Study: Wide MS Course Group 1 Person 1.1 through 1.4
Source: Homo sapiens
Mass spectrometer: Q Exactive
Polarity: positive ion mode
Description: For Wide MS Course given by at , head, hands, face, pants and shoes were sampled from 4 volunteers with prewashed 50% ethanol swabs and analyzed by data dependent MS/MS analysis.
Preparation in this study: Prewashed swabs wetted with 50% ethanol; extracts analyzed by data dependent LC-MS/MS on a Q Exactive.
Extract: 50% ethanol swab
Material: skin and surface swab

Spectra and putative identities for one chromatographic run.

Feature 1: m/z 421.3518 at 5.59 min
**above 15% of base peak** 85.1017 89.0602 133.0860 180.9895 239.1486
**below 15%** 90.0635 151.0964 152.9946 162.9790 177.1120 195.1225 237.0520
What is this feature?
Likely formula C23H48O6 ([M+H]+, ion C23H49O6+).
Peaks:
- 239.1486 C10H23O6+
- 195.1225 C8H19O5+
- 151.0964 C6H15O4+
- 85.1017 C6H13+
Candidates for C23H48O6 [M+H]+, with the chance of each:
- 2-[2-[2-[2-(2-tridecoxyethoxy)ethoxy]ethoxy]ethoxy]ethanol, CCCCCCCCCCCCCOCCOCCOCCOCCOCCO (30%)
- other (70%)

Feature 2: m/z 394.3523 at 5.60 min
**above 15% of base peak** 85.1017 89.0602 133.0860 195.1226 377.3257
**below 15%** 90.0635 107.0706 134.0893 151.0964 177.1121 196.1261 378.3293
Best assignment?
Likely formula C21H44O5 ([M+NH4]+, ion C21H48NO5+).
Peaks:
- 377.3257 C21H45O5+ (NH3 lost)
- 195.1226 C8H19O5+
- 151.0964 C6H15O4+
- 107.0706 C4H11O3+
- 85.1017 C6H13+
Candidates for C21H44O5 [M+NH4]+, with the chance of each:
- 2-[2-[2-(2-tridecoxyethoxy)ethoxy]ethoxy]ethanol, CCCCCCCCCCCCCOCCOCCOCCOCCO (30%)
- 2-[2-[2-[2-(11-methyldodecoxy)ethoxy]ethoxy]ethoxy]ethanol, CC(C)CCCCCCCCCCOCCOCCOCCOCCO (5%)
- other (65%)

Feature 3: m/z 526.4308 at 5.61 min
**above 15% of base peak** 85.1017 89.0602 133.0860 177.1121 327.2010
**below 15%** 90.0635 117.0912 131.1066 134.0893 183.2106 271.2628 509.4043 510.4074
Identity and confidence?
Likely formula C27H56O8 ([M+NH4]+, ion C27H60NO8+).
Peaks:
- 509.4043 C27H57O8+ (NH3 lost)
- 327.2010 C14H31O8+
- 271.2628 C17H35O2+
- 183.2106 C13H27+
- 131.1066 C7H15O2+
- 117.0912 C6H13O2+
- 85.1017 C6H13+
Candidates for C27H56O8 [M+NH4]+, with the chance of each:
- CCCCCCCCCCCCCOCCOCCOCCOCCOCCOCCOCCO (19%)
- CCCCCCCCCCCC(C)OCCOCCOCCOCCOCCOCCOCCO (in silico) (10%)
- other (71%)

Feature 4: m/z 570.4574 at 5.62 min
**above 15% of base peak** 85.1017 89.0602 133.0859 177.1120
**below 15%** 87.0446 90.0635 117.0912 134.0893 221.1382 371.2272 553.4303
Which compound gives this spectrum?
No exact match. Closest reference: Polidocanol, CCCCCCCCCCCCOCCOCCOCCOCCOCCOCCOCCOCCOCCO ([M+NH4]+ 600.4681), shifted by -30.0106 (-CH2O). Likely C29H60O9, observed as [M+NH4]+. The link is tentative.
Peaks:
- 553.4303 C29H61O9+ (NH3 lost)
- 371.2272 C16H35O9+
- 221.1382 C10H21O5+
- 177.1120 C8H17O4+
- 133.0859 C6H13O3+
- 117.0912 C6H13O2+
- 89.0602 C4H9O2+
- 87.0446 C4H7O2+
- 85.1017 C6H13+

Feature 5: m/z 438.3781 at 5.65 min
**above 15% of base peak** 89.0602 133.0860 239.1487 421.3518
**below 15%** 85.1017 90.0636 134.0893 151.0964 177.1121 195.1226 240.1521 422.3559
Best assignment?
Likely formula C23H48O6 ([M+NH4]+, ion C23H52NO6+). Likely class: Organooxygen compounds.
Peaks:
- 421.3518 C23H49O6+ (NH3 lost)
- 239.1487 C10H23O6+
- 195.1226 C8H19O5+
- 151.0964 C6H15O4+
- 85.1017 C6H13+
Candidates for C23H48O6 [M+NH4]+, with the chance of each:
- 2-[2-[2-[2-(2-tridecoxyethoxy)ethoxy]ethoxy]ethoxy]ethanol, CCCCCCCCCCCCCOCCOCCOCCOCCOCCO (30%)
- other (70%)

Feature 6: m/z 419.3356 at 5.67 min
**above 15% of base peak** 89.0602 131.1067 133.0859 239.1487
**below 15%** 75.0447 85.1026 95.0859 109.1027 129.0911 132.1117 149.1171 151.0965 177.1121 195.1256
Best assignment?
Likely formula C23H46O6 ([M+H]+, ion C23H47O6+).
Peaks:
- 239.1487 C10H23O6+
- 151.0965 C6H15O4+
- 149.1171 C7H17O3+
- 131.1067 C7H15O2+
- 129.0911 C7H13O2+
- 95.0859 C7H11+
- 75.0447 C3H7O2+

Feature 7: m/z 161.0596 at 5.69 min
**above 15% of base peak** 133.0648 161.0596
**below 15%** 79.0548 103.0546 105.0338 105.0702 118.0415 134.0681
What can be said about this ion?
Ion formula C10H9O2+; adduct and structure open. May be an in-source fragment.
Peaks:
- 161.0596 precursor
- 133.0648 C9H9O+ (CO lost)
- 105.0702 C8H9+ (C2O2 lost)
- 105.0338 C7H5O+ (C3H4O lost)
- 103.0546 C8H7+ (C2H2O2 lost)
- 79.0548 C6H7+ (C4H2O2 lost)

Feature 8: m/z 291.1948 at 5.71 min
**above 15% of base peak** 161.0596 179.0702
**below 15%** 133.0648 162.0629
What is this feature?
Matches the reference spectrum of Octinoxate. Formula C18H26O3, ion [M+H]+, structure CCCCC(CC)COC(=O)C=Cc1ccc(OC)cc1.
Peaks:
- 179.0702 C10H11O3+ (*OC(=O)C=Cc1ccc(OC)cc1)
- 161.0596 C10H9O2+ (*C(=O)C=Cc1ccc(OC)cc1)
- 133.0648 C9H9O+ (*C=Cc1ccc(OC)cc1)

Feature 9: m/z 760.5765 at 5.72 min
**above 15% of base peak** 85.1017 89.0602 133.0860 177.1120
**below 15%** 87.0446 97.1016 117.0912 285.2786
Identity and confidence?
Likely formula C38H78O13 ([M+NH4]+, ion C38H82NO13+).
Peaks:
- 285.2786 C18H37O2+
- 177.1120 C8H17O4+
- 133.0860 C6H13O3+
- 117.0912 C6H13O2+
- 97.1016 C7H13+
- 89.0602 C4H9O2+
- 87.0446 C4H7O2+
- 85.1017 C6H13+
Candidates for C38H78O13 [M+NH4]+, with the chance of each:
- CCCCCCCCCCCCCCOCCOCCOCCOCCOCCOCCOCCOCCOCCOCCOCCOCCO (30%)
- other (70%)

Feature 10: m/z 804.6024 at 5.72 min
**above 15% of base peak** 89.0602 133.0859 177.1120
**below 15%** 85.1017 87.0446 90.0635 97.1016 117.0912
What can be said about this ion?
Likely formula C40H82O14 ([M+NH4]+, ion C40H86NO14+). Likely class: Organooxygen compounds.
Peaks:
- 177.1120 C8H17O4+
- 133.0859 C6H13O3+
- 117.0912 C6H13O2+
- 97.1016 C7H13+
- 89.0602 C4H9O2+
- 87.0446 C4H7O2+
- 85.1017 C6H13+
Candidates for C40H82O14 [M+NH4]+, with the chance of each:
- CCCCCCCCCCCCCCOCCOCCOCCOCCOCCOCCOCCOCCOCCOCCOCCOCCOCCO (49%)
- other (51%)

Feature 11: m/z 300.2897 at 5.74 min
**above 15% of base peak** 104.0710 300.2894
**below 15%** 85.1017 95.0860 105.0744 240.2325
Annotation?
Ion formula C18H38NO2+; adduct and structure open. Likely class: Carboxylic acids and derivatives.
Peaks:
- 300.2894 precursor
- 240.2325 C15H30NO+ (C3H8O lost)
- 104.0710 C4H10NO2+
- 95.0860 C7H11+
- 85.1017 C6H13+
Candidates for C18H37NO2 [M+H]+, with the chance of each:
- 2-[dimethyl(tetradecyl)azaniumyl]acetate, CCCCCCCCCCCCCC[N+](C)(C)CC(=O)[O-] (30%)
- other (70%)

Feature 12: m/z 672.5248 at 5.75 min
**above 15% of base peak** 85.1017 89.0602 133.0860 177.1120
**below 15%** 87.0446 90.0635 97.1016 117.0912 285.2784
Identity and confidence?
Likely formula C34H70O11 ([M+NH4]+, ion C34H74NO11+).
Peaks:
- 285.2784 C18H37O2+
- 177.1120 C8H17O4+
- 133.0860 C6H13O3+
- 117.0912 C6H13O2+
- 97.1016 C7H13+
- 89.0602 C4H9O2+
- 87.0446 C4H7O2+
- 85.1017 C6H13+
Candidates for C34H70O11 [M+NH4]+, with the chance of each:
- CCCCCCCCCCCCCCOCCOCCOCCOCCOCCOCCOCCOCCOCCOCCO (50%)
- other (50%)

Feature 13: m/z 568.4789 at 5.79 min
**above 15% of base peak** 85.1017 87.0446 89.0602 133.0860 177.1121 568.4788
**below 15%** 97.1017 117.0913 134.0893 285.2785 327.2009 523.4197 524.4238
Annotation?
Likely formula C30H62O8 ([M+NH4]+, ion C30H66NO8+).
Peaks:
- 568.4788 precursor
- 523.4197 C28H59O8+ (C2H7N lost)
- 327.2009 C14H31O8+
- 285.2785 C18H37O2+
- 117.0913 C6H13O2+
- 97.1017 C7H13+
- 87.0446 C4H7O2+
- 85.1017 C6H13+
Candidates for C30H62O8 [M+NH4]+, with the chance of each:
- CCCCCCCCCCCCCCCCOCCOCCOCCOCCOCCOCCOCCO (60%)
- other (40%)

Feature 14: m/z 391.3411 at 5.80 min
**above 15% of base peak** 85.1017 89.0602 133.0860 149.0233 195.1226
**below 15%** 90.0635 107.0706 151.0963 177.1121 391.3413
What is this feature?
Ion formula C22H47O5+; adduct and structure open.
Peaks:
- 391.3413 precursor
- 195.1226 C8H19O5+
- 151.0963 C6H15O4+
- 107.0706 C4H11O3+
- 85.1017 C6H13+

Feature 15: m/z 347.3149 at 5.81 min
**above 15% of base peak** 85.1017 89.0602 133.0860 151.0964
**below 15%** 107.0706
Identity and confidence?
Ion formula C20H43O4+; adduct and structure open.
Peaks:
- 151.0964 C6H15O4+
- 107.0706 C4H11O3+
- 85.1017 C6H13+

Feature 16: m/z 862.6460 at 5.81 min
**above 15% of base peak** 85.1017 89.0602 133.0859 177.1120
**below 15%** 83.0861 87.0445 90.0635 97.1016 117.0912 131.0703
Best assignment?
Likely formula C43H88O15 ([M+NH4]+, ion C43H92NO15+).
Peaks:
- 177.1120 C8H17O4+
- 133.0859 C6H13O3+
- 131.0703 C6H11O3+
- 117.0912 C6H13O2+
- 97.1016 C7H13+
- 89.0602 C4H9O2+
- 87.0445 C4H7O2+
- 85.1017 C6H13+
- 83.0861 C6H11+
Candidates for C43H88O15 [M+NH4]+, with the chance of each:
- CCCCCCCCCCCCCCCOCCOCCOCCOCCOCCOCCOCCOCCOCCOCCOCCOCCOCCOCCO (30%)
- other (70%)

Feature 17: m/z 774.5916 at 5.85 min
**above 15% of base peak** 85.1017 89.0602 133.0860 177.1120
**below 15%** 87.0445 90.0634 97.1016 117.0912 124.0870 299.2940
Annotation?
Likely formula C39H80O13 ([M+NH4]+, ion C39H84NO13+). Likely class: Organooxygen compounds.
Peaks:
- 299.2940 C19H39O2+
- 177.1120 C8H17O4+
- 133.0860 C6H13O3+
- 117.0912 C6H13O2+
- 97.1016 C7H13+
- 89.0602 C4H9O2+
- 87.0445 C4H7O2+
- 85.1017 C6H13+
Candidates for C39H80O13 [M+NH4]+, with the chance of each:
- CCCCCCCCCCCCCCCOCCOCCOCCOCCOCCOCCOCCOCCOCCOCCOCCOCCO (49%)
- other (51%)

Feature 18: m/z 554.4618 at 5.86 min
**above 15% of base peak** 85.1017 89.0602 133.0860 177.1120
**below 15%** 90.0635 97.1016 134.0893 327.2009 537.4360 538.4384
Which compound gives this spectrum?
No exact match. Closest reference: Polidocanol, CCCCCCCCCCCCOCCOCCOCCOCCOCCOCCOCCOCCOCCO ([M+NH4]+ 600.4681), shifted by -46.0055 (-CH2O2). Likely C29H60O8, observed as [M+NH4]+. The formula is firmer than the structure.
Peaks:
- 537.4360 C29H61O8+ (NH3 lost)
- 327.2009 C14H31O8+
- 97.1016 C7H13+
- 85.1017 C6H13+

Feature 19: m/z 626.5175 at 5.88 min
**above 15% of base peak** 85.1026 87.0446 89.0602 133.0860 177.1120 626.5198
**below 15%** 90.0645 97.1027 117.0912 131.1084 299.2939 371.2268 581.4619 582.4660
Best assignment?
Likely formula C33H68O9 ([M+NH4]+, ion C33H72NO9+).
Peaks:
- 626.5198 precursor
- 581.4619 C31H65O9+ (C2H7N lost)
- 371.2268 C16H35O9+
- 299.2939 C19H39O2+
- 117.0912 C6H13O2+
- 87.0446 C4H7O2+
Candidates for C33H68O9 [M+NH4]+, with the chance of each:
- CCCCCCCCCCCCCCCCCOCCOCCOCCOCCOCCOCCOCCOCCO (44%)
- CCCCCCCCCCCCCCCOCCOCCOCCOCCOCCOCCOCCOCCOCC (3%)
- other (53%)

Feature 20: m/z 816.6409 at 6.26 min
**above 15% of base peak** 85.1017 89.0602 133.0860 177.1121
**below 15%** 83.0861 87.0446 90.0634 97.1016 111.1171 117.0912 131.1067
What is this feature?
Likely formula C42H86O13 ([M+NH4]+, ion C42H90NO13+).
Peaks:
- 177.1121 C8H17O4+
- 133.0860 C6H13O3+
- 131.1067 C7H15O2+
- 117.0912 C6H13O2+
- 111.1171 C8H15+
- 97.1016 C7H13+
- 89.0602 C4H9O2+
- 87.0446 C4H7O2+
- 85.1017 C6H13+
- 83.0861 C6H11+
Candidates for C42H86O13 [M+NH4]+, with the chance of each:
- CCCCCCCCCCCCCCCCCCOCCOCCOCCOCCOCCOCCOCCOCCOCCOCCOCCOCCO (30%)
- other (70%)

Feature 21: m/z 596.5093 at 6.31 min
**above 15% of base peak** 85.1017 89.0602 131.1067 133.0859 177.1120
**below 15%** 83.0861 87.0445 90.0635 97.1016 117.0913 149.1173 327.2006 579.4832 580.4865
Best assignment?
Likely formula C32H66O8 ([M+NH4]+, ion C32H70NO8+).
Peaks:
- 579.4832 C32H67O8+ (NH3 lost)
- 327.2006 C14H31O8+
- 149.1173 C7H17O3+
- 131.1067 C7H15O2+
- 117.0913 C6H13O2+
- 97.1016 C7H13+
- 87.0445 C4H7O2+
- 85.1017 C6H13+
- 83.0861 C6H11+
Candidates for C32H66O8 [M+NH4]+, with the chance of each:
- CCCCCCCCCCCCCCCCCCOCCOCCOCCOCCOCCOCCOCCO (51%)
- other (49%)

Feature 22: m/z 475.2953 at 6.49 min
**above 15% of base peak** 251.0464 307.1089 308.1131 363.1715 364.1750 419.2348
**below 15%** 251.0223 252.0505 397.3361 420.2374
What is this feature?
Likely formula C28H43O4P ([M+H]+, ion C28H44O4P+). Likely class: Organic phosphoric acids and derivatives.
Peaks:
- 419.2348 C24H36O4P+ (C4H8 lost)
- 363.1715 C20H28O4P+
- 307.1089 C16H20O4P+
- 251.0464 C12H12O4P+
Candidates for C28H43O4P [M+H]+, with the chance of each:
- bis(2,4-ditert-butylphenyl) hydrogen phosphate, CC(C)(C)c1ccc(OP(=O)(O)Oc2ccc(C(C)(C)C)cc2C(C)(C)C)c(C(C)(C)C)c1 (30%)
- bis(2,6-ditert-butylphenyl) hydrogen phosphate, CC(C)(C)c1cccc(C(C)(C)C)c1OP(=O)(O)Oc1c(C(C)(C)C)cccc1C(C)(C)C (7%)
- CC(C)(C)CC(C)(C)c1ccc(OP(=O)(O)Oc2ccc(C(C)(C)CC(C)(C)C)cc2)cc1 (4%)
- bis(3,5-ditert-butylphenyl) hydrogen phosphate, CC(C)(C)c1cc(OP(=O)(O)Oc2cc(C(C)(C)C)cc(C(C)(C)C)c2)cc(C(C)(C)C)c1 (3%)
- other (56%)

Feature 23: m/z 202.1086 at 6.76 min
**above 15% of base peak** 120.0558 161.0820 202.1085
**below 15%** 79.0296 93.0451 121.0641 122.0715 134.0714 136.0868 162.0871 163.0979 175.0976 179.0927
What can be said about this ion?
Ion formula C10H12N5+; adduct and structure open.
Peaks:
- 202.1085 precursor
- 175.0976 C9H11N4+ (HCN lost)
- 163.0979 C8H11N4+ (C2HN lost)
- 161.0820 C8H9N4+ (C2H3N lost)
- 136.0868 C7H10N3+ (C3H2N2 lost)
- 134.0714 C7H8N3+ (C3H4N2 lost)
- 122.0715 C6H8N3+ (C4H4N2 lost)
- 120.0558 C6H6N3+ (C4H6N2 lost)
- 93.0451 C5H5N2+
- 79.0296 C4H3N2+

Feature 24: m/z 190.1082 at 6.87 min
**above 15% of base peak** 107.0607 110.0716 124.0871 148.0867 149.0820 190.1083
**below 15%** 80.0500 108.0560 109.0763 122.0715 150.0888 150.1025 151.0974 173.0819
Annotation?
Ion formula C9H12N5+; adduct and structure open.
Peaks:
- 190.1083 precursor
- 173.0819 C9H9N4+ (NH3 lost)
- 151.0974 C7H11N4+ (C2HN lost)
- 150.1025 C8H12N3+ (CN2 lost)
- 149.0820 C7H9N4+ (C2H3N lost)
- 148.0867 C8H10N3+ (CH2N2 lost)
- 124.0871 C6H10N3+ (C3H2N2 lost)
- 122.0715 C6H8N3+ (C3H4N2 lost)
- 110.0716 C5H8N3+ (C4H4N2 lost)
- 109.0763 C6H9N2+ (C3H3N3 lost)
- 108.0560 C5H6N3+ (C4H6N2 lost)
- 107.0607 C6H7N2+ (C3H5N3 lost)
- 80.0500 C5H6N+

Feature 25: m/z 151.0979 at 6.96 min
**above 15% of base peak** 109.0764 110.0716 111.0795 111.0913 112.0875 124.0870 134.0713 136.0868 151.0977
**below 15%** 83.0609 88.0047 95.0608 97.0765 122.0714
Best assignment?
Ion formula C7H11N4+; adduct and structure open.
Peaks:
- 151.0977 precursor
- 134.0713 C7H8N3+ (NH3 lost)
- 124.0870 C6H10N3+ (HCN lost)
- 122.0714 C6H8N3+ (CH3N lost)
- 112.0875 C5H10N3+ (C2HN lost)
- 111.0913 C6H11N2+ (CN2 lost)
- 110.0716 C5H8N3+ (C2H3N lost)
- 109.0764 C6H9N2+ (CH2N2 lost)
- 97.0765 C5H9N2+ (C2H2N2 lost)
- 95.0608 C5H7N2+ (C2H4N2 lost)
- 83.0609 C4H7N2+ (C3H4N2 lost)

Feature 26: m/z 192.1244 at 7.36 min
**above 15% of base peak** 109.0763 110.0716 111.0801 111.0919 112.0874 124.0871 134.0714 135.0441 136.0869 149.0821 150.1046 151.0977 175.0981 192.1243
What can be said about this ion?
Ion formula C9H14N5+; adduct and structure open.
Peaks:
- 192.1243 precursor
- 175.0981 C9H11N4+ (NH3 lost)
- 151.0977 C7H11N4+ (C2H3N lost)
- 149.0821 C7H9N4+ (C2H5N lost)
- 136.0869 C7H10N3+ (C2H4N2 lost)
- 134.0714 C7H8N3+ (C2H6N2 lost)
- 124.0871 C6H10N3+ (C3H4N2 lost)
- 112.0874 C5H10N3+ (C4H4N2 lost)
- 111.0919 C6H11N2+ (C3H3N3 lost)
- 110.0716 C5H8N3+ (C4H6N2 lost)
- 109.0763 C6H9N2+ (C3H5N3 lost)

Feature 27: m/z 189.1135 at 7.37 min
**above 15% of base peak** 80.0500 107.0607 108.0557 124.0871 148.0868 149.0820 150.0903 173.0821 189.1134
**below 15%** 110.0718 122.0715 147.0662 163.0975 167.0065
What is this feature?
Ion formula probably C10H13N4+.
Peaks:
- 189.1134 precursor
- 173.0821 C9H9N4+ (CH4 lost)
- 163.0975 C8H11N4+ (C2H2 lost)
- 150.0903 C7H10N4+•
- 149.0820 C7H9N4+ (C3H4 lost)
- 148.0868 C8H10N3+ (C2H3N lost)
- 147.0662 C7H7N4+ (C3H6 lost)
- 124.0871 C6H10N3+ (C4H3N lost)
- 122.0715 C6H8N3+ (C4H5N lost)
- 110.0718 C5H8N3+ (C5H5N lost)
- 108.0557 C5H6N3+ (C5H7N lost)
- 107.0607 C6H7N2+ (C4H6N2 lost)
- 80.0500 C5H6N+

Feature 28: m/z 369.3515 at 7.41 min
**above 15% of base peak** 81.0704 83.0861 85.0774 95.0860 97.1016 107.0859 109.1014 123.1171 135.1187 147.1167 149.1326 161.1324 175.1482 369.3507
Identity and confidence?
Ion formula C27H45+; adduct and structure open.
Peaks:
- 369.3507 precursor
- 175.1482 C13H19+
- 161.1324 C12H17+
- 149.1326 C11H17+
- 147.1167 C11H15+
- 123.1171 C9H15+
- 109.1014 C8H13+
- 107.0859 C8H11+
- 97.1016 C7H13+
- 95.0860 C7H11+
- 83.0861 C6H11+
- 81.0704 C6H9+

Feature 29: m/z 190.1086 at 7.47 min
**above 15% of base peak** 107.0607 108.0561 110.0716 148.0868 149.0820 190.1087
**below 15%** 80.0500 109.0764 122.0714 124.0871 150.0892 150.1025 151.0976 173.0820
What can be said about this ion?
Ion formula C9H12N5+; adduct and structure open.
Peaks:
- 190.1087 precursor
- 173.0820 C9H9N4+ (NH3 lost)
- 151.0976 C7H11N4+ (C2HN lost)
- 150.1025 C8H12N3+ (CN2 lost)
- 150.0892 C7H10N4+•
- 149.0820 C7H9N4+ (C2H3N lost)
- 148.0868 C8H10N3+ (CH2N2 lost)
- 124.0871 C6H10N3+ (C3H2N2 lost)
- 122.0714 C6H8N3+ (C3H4N2 lost)
- 110.0716 C5H8N3+ (C4H4N2 lost)
- 109.0764 C6H9N2+ (C3H3N3 lost)
- 108.0561 C5H6N3+ (C4H6N2 lost)
- 107.0607 C6H7N2+ (C3H5N3 lost)
- 80.0500 C5H6N+

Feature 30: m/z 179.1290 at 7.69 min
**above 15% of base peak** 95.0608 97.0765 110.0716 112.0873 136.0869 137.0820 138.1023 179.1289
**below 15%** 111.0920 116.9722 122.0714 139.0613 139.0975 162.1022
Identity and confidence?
Ion formula C9H15N4+; adduct and structure open.
Peaks:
- 179.1289 precursor
- 162.1022 C9H12N3+ (NH3 lost)
- 139.0975 C6H11N4+ (C3H4 lost)
- 138.1023 C7H12N3+ (C2H3N lost)
- 137.0820 C6H9N4+ (C3H6 lost)
- 136.0869 C7H10N3+ (C2H5N lost)
- 122.0714 C6H8N3+ (C3H7N lost)
- 112.0873 C5H10N3+ (C4H5N lost)
- 111.0920 C6H11N2+ (C3H4N2 lost)
- 110.0716 C5H8N3+ (C4H7N lost)
- 97.0765 C5H9N2+ (C4H6N2 lost)
- 95.0608 C5H7N2+ (C4H8N2 lost)

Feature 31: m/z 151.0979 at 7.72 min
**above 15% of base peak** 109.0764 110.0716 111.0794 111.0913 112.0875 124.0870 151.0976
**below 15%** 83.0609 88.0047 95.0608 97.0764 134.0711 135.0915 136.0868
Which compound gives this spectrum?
Ion formula C7H11N4+; adduct and structure open.
Peaks:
- 151.0976 precursor
- 134.0711 C7H8N3+ (NH3 lost)
- 124.0870 C6H10N3+ (HCN lost)
- 112.0875 C5H10N3+ (C2HN lost)
- 111.0913 C6H11N2+ (CN2 lost)
- 110.0716 C5H8N3+ (C2H3N lost)
- 109.0764 C6H9N2+ (CH2N2 lost)
- 97.0764 C5H9N2+ (C2H2N2 lost)
- 95.0608 C5H7N2+ (C2H4N2 lost)
- 83.0609 C4H7N2+ (C3H4N2 lost)

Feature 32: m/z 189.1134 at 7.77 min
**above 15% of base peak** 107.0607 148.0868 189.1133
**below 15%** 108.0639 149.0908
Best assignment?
Ion formula C10H13N4+; adduct and structure open.
Peaks:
- 189.1133 precursor
- 148.0868 C8H10N3+ (C2H3N lost)
- 107.0607 C6H7N2+ (C4H6N2 lost)

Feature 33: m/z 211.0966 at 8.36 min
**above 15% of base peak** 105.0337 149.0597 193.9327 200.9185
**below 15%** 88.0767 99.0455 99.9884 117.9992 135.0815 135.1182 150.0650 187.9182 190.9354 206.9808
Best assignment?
Likely formula C11H14O4 ([M+H]+, ion C11H15O4+).
Peaks:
- 149.0597 C9H9O2+ (C2H6O2 lost)
- 135.0815 C9H11O+ (C2H4O3 lost)
- 105.0337 C7H5O+
Candidates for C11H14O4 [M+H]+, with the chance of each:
- 2-(2-Hydroxyethoxy)ethyl benzoate, O=C(OCCOCCO)c1ccccc1 (55%)
- other (45%)

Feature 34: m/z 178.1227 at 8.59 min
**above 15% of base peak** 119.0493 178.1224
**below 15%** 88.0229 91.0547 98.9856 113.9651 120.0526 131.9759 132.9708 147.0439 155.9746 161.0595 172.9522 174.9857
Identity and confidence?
Ion formula C11H16NO+; adduct and structure open.
Peaks:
- 178.1224 precursor
- 119.0493 C8H7O+ (C3H9N lost)
- 91.0547 C7H7+ (C4H9NO lost)

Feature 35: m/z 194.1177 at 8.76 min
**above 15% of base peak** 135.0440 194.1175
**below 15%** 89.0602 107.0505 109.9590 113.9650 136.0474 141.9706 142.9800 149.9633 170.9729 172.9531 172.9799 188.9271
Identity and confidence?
Ion formula C11H16NO2+; adduct and structure open.
Peaks:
- 194.1175 precursor
- 135.0440 C8H7O2+ (C3H9N lost)
